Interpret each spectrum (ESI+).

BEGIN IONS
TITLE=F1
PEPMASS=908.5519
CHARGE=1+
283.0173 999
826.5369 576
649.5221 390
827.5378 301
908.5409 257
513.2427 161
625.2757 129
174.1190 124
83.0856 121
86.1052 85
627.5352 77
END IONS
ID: No confident match or formula. RT = 5.8 min

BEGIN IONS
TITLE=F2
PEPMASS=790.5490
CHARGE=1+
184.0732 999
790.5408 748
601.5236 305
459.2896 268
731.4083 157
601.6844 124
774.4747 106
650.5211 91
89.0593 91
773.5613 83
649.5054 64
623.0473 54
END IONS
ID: Level 4: C45H77NO8P+. RT = 5.6 min.
Peak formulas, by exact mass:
  184.0732 = C5H15NO4P+
  790.5408 = precursor

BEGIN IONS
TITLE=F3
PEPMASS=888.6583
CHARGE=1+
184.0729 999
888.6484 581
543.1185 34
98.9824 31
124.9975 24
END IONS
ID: Fragments are those of a phosphatidylcholine. Mass fits PC 44:7, C52H90NO8P, as [M+H]+. Only the total of carbons and double bonds is known. RT = 6.6 min.
Peak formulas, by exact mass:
  184.0729 = C5H15NO4P+
  888.6484 = precursor

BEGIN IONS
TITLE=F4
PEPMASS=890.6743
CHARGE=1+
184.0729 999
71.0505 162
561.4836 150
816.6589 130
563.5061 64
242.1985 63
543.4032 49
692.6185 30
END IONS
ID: Level 3: PC 44:6 | C52H92NO8P | [M+H]+. RT = 6.9 min.
Peak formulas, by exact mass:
  184.0729 = C5H15NO4P+
  561.4836 = C36H65O4+
  816.6589 = C50H91NO5P+

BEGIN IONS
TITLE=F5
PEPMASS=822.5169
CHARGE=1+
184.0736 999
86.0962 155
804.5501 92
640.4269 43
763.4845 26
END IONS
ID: Level 3: PC 40:12 | C48H72NO8P | [M+H]+. RT = 5.3 min.
Peak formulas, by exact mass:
  86.0962 = C5H12N+
  184.0736 = C5H15NO4P+

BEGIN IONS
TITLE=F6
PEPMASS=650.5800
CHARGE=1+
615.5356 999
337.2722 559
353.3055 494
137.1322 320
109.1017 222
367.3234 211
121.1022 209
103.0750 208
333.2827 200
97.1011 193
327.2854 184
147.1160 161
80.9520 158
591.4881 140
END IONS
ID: [M+NH4]+ of DG 37:3, C40H72O5 (rule-based lipid annotation). RT = 6.9 min.
Peak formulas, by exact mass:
  97.1011 = C7H13+
  103.0750 = C5H11O2+
  109.1017 = C8H13+
  137.1322 = C10H17+
  147.1160 = C11H15+
  337.2722 = C21H37O3+
  353.3055 = C22H41O3+
  615.5356 = C40H71O4+

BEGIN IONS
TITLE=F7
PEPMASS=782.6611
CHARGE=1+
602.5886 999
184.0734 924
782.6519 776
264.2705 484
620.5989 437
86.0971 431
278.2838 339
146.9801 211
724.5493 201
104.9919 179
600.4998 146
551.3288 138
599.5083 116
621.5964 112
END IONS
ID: Lipid: HexCer 40:2;O2 (C46H87NO8, [M+H]+). Sum composition; the individual chains are not resolved. RT = 6.9 min.
Peak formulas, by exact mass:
  146.9801 = C3HNO6+•
  278.2838 = C19H36N+
  602.5886 = C40H76NO2+
  620.5989 = C40H78NO3+
  621.5964 = C44H77O+
  782.6519 = precursor

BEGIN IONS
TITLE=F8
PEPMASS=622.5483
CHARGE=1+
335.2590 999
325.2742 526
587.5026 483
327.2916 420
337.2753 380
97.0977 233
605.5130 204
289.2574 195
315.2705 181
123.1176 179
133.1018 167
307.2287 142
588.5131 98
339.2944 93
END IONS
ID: Ion formula C38H72NO5+; adduct and structure open. Class: Glycerolipids. RT = 6.7 min.
Peak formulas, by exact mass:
  123.1176 = C9H15+
  133.1018 = C10H13+
  307.2287 = C22H29N+•
  325.2742 = C20H37O3+
  327.2916 = C23H37N+•
  335.2590 = C21H35O3+
  587.5026 = C38H67O4+
  605.5130 = C38H69O5+

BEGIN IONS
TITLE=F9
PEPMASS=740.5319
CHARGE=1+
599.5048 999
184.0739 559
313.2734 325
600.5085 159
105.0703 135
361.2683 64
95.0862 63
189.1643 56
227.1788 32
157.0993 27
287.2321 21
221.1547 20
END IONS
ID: Ion formula C41H75NO8P+; adduct and structure open. Class: Glycerophospholipids. RT = 6.3 min.
Peak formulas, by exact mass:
  95.0862 = C7H11+
  105.0703 = C8H9+
  184.0739 = C5H15NO4P+
  189.1643 = C14H21+
  313.2734 = C19H37O3+
  599.5048 = C39H67O4+

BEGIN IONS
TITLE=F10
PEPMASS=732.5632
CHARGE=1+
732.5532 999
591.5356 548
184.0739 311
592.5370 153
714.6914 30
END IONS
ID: Ion formula C40H79NO8P+; adduct and structure open. Class: Glycerophospholipids. RT = 6.7 min.
Peak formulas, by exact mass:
  184.0739 = C5H15NO4P+
  591.5356 = C38H71O4+
  732.5532 = precursor

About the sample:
Acquired on: 6560 Q-TOF LC/MS
Study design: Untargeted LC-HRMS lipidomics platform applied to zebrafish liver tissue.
Run type: pooled QC
Study: Lipidomics of zebrafish liver tissues
Tags: lipidomics
